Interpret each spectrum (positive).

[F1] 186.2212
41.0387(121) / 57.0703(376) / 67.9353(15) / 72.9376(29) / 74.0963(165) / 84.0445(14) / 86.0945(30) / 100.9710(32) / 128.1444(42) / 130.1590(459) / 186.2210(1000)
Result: Ion formula C12H28N+; adduct and structure open. Class: Organonitrogen compounds.
Assigned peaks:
  41.0387: C3H5+
  57.0703: C4H9+
  74.0963: C4H12N+
  130.1590: C8H20N+ loss of C4H8
  186.2210: precursor

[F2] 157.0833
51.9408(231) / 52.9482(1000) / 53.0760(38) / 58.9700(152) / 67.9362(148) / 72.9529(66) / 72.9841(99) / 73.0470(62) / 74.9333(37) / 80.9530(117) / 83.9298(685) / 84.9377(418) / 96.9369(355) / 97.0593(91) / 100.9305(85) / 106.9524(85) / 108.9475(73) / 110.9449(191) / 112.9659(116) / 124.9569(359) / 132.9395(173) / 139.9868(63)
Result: Unassigned.

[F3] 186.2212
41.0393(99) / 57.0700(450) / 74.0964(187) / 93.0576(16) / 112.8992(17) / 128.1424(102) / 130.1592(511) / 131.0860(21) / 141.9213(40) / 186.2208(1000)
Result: Ion formula C12H28N+; adduct and structure open. Class: Organonitrogen compounds.
Assigned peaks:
  41.0393: C3H5+
  57.0700: C4H9+
  74.0964: C4H12N+
  128.1424: C8H18N+ loss of C4H10
  130.1592: C8H20N+ loss of C4H8
  186.2208: precursor

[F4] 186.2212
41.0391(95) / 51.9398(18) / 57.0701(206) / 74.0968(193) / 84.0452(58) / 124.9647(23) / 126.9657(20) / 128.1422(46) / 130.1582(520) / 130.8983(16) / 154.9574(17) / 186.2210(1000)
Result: Ion formula C12H28N+; adduct and structure open. Class: Organonitrogen compounds.
Assigned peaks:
  41.0391: C3H5+
  57.0701: C4H9+
  74.0968: C4H12N+
  128.1422: C8H18N+ loss of C4H10
  130.1582: C8H20N+ loss of C4H8
  186.2210: precursor

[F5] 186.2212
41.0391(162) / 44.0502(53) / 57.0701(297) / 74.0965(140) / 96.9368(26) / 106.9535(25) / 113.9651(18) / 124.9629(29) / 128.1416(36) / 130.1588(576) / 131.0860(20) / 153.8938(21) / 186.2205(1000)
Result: Ion formula C12H28N+; adduct and structure open. Class: Organonitrogen compounds.
Assigned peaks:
  41.0391: C3H5+
  44.0502: C2H6N+
  57.0701: C4H9+
  74.0965: C4H12N+
  130.1588: C8H20N+ loss of C4H8
  186.2205: precursor

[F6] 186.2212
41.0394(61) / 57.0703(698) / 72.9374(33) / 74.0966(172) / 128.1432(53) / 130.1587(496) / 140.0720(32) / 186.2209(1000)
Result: Ion formula C12H28N+; adduct and structure open. Class: Organonitrogen compounds.
Assigned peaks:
  41.0394: C3H5+
  57.0703: C4H9+
  74.0966: C4H12N+
  128.1432: C8H18N+ loss of C4H10
  130.1587: C8H20N+ loss of C4H8
  186.2209: precursor

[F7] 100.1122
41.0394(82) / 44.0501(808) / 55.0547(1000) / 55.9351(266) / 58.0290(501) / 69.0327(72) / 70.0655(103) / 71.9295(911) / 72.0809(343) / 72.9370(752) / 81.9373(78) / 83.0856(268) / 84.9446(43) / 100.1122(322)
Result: Ion C6H14N+, likely [M+H]+ of C6H13N; structure open.
Assigned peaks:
  41.0394: C3H5+ loss of C3H9N
  44.0501: C2H6N+ loss of C4H8
  55.0547: C4H7+ loss of C2H7N
  70.0655: C4H8N+ loss of C2H6
  72.0809: C4H10N+ loss of C2H4
  83.0856: C6H11+ loss of NH3
  100.1122: precursor
Ranked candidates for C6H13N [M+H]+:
  CC1CCCCN1 0.23
  4-Methylpiperidine, CC1CCNCC1 0.06
  Hexamethyleneimine, C1CCCNCC1 0.05
  Cyclohexylamine, NC1CCCCC1 0.05
  something else 0.61

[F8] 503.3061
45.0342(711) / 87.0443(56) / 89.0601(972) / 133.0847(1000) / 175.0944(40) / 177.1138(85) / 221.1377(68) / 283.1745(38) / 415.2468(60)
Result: Level 3: C22H46O12 | [M+H]+ | undecaethylene glycol or isomer | OCCOCCOCCOCCOCCOCCOCCOCCOCCOCCOCCO. (Organic oxygen compounds > Organooxygen compounds). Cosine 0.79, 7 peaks.
Assigned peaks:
  87.0443: C4H7O2+
  89.0601: C4H9O2+
  133.0847: C6H13O3+
  221.1377: C10H21O5+
  283.1745: C12H27O7+

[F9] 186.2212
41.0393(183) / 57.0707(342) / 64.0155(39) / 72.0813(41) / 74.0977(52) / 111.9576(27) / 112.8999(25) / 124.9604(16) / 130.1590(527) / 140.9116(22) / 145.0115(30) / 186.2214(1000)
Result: Ion formula C12H28N+; adduct and structure open. Class: Organonitrogen compounds.
Assigned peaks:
  41.0393: C3H5+
  57.0707: C4H9+
  72.0813: C4H10N+
  130.1590: C8H20N+ loss of C4H8
  186.2214: precursor

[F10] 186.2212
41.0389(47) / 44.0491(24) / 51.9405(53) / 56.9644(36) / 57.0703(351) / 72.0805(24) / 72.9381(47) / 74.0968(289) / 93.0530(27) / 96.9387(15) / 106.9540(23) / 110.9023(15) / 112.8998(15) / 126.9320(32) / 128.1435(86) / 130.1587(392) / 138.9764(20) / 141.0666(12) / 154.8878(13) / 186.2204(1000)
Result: Ion formula C12H28N+; adduct and structure open.
Assigned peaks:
  41.0389: C3H5+
  44.0491: C2H6N+
  57.0703: C4H9+
  72.0805: C4H10N+
  74.0968: C4H12N+
  128.1435: C8H18N+ loss of C4H10
  130.1587: C8H20N+ loss of C4H8
  186.2204: precursor

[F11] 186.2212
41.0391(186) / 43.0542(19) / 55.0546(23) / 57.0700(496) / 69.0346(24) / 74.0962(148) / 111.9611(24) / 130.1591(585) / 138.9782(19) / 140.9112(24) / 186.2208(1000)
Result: Ion formula C12H28N+; adduct and structure open.
Assigned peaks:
  41.0391: C3H5+
  57.0700: C4H9+
  74.0962: C4H12N+
  130.1591: C8H20N+ loss of C4H8
  186.2208: precursor

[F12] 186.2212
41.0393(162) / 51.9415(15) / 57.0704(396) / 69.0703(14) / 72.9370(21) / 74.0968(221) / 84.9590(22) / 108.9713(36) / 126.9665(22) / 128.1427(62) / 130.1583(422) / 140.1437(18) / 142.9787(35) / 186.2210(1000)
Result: Ion formula C12H28N+; adduct and structure open.
Assigned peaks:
  41.0393: C3H5+
  57.0704: C4H9+
  74.0968: C4H12N+
  128.1427: C8H18N+ loss of C4H10
  130.1583: C8H20N+ loss of C4H8
  186.2210: precursor

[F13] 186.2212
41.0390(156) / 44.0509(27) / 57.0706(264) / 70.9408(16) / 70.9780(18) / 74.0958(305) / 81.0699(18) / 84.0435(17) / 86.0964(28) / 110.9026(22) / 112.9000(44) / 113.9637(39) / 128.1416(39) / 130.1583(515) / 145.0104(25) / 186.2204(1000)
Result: Ion formula C12H28N+; adduct and structure open. Class: Organonitrogen compounds.
Assigned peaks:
  41.0390: C3H5+
  57.0706: C4H9+
  74.0958: C4H12N+
  86.0964: C5H12N+
  130.1583: C8H20N+ loss of C4H8
  186.2204: precursor

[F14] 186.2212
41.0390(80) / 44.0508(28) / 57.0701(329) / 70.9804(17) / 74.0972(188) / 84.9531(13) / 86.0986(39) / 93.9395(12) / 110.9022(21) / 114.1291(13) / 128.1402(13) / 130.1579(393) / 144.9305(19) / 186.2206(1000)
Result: Ion formula C12H28N+; adduct and structure open. Class: Organonitrogen compounds.
Assigned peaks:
  41.0390: C3H5+
  57.0701: C4H9+
  74.0972: C4H12N+
  130.1579: C8H20N+ loss of C4H8
  186.2206: precursor

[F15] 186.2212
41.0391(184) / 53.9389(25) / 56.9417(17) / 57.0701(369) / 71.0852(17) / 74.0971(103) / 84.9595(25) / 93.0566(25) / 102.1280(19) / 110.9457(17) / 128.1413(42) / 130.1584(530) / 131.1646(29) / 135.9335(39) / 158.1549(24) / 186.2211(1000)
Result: Ion formula C12H28N+; adduct and structure open. Class: Organonitrogen compounds.
Assigned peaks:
  41.0391: C3H5+
  57.0701: C4H9+
  74.0971: C4H12N+
  130.1584: C8H20N+ loss of C4H8
  186.2211: precursor

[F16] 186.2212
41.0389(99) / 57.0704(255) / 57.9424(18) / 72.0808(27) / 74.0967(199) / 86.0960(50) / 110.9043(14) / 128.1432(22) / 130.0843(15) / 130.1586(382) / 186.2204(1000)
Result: Ion formula C12H28N+; adduct and structure open.
Assigned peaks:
  41.0389: C3H5+
  57.0704: C4H9+
  72.0808: C4H10N+
  74.0967: C4H12N+
  86.0960: C5H12N+
  128.1432: C8H18N+ loss of C4H10
  130.1586: C8H20N+ loss of C4H8
  186.2204: precursor

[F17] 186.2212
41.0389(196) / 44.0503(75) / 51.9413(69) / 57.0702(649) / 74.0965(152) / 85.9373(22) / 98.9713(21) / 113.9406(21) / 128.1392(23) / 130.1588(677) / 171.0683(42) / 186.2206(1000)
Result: Ion formula C12H28N+; adduct and structure open. Class: Organonitrogen compounds.
Assigned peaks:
  41.0389: C3H5+
  44.0503: C2H6N+
  57.0702: C4H9+
  74.0965: C4H12N+
  130.1588: C8H20N+ loss of C4H8
  186.2206: precursor

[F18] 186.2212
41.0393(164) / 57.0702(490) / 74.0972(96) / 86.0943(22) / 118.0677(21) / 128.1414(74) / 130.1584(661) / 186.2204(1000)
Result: Ion formula C12H28N+; adduct and structure open. Class: Organonitrogen compounds.
Assigned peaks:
  41.0393: C3H5+
  57.0702: C4H9+
  74.0972: C4H12N+
  130.1584: C8H20N+ loss of C4H8
  186.2204: precursor

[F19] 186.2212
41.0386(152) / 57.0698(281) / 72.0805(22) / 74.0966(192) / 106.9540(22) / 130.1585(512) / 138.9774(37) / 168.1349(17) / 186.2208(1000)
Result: Ion formula C12H28N+; adduct and structure open. Class: Organonitrogen compounds.
Assigned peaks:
  41.0386: C3H5+
  57.0698: C4H9+
  72.0805: C4H10N+
  74.0966: C4H12N+
  130.1585: C8H20N+ loss of C4H8
  186.2208: precursor

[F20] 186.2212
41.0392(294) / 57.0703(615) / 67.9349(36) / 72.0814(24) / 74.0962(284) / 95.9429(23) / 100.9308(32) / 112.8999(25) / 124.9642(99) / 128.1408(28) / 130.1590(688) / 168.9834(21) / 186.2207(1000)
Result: Ion formula C12H28N+; adduct and structure open. Class: Organonitrogen compounds.
Assigned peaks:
  41.0392: C3H5+
  57.0703: C4H9+
  74.0962: C4H12N+
  130.1590: C8H20N+ loss of C4H8
  186.2207: precursor

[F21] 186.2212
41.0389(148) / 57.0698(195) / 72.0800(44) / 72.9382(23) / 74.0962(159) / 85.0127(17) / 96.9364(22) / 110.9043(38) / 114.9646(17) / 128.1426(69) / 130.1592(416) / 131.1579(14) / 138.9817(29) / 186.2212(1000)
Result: Ion formula C12H28N+; adduct and structure open. Class: Organonitrogen compounds.
Assigned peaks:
  41.0389: C3H5+
  57.0698: C4H9+
  72.0800: C4H10N+
  74.0962: C4H12N+
  128.1426: C8H18N+ loss of C4H10
  130.1592: C8H20N+ loss of C4H8
  186.2212: precursor

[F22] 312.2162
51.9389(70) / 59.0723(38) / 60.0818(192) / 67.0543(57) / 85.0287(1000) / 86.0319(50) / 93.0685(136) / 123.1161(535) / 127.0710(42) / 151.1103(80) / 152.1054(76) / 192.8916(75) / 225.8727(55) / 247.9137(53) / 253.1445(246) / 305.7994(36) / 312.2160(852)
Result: Lipid: CAR 10:2 (C17H29NO4, [M+H]+).
Assigned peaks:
  67.0543: C5H7+
  85.0287: C4H5O2+
  123.1161: C9H15+
  253.1445: C14H21O4+ loss of C3H9N
  312.2160: precursor

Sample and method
Sample origin: Homo sapiens
Instrument: 6545 Q-TOF LC/MS
Study: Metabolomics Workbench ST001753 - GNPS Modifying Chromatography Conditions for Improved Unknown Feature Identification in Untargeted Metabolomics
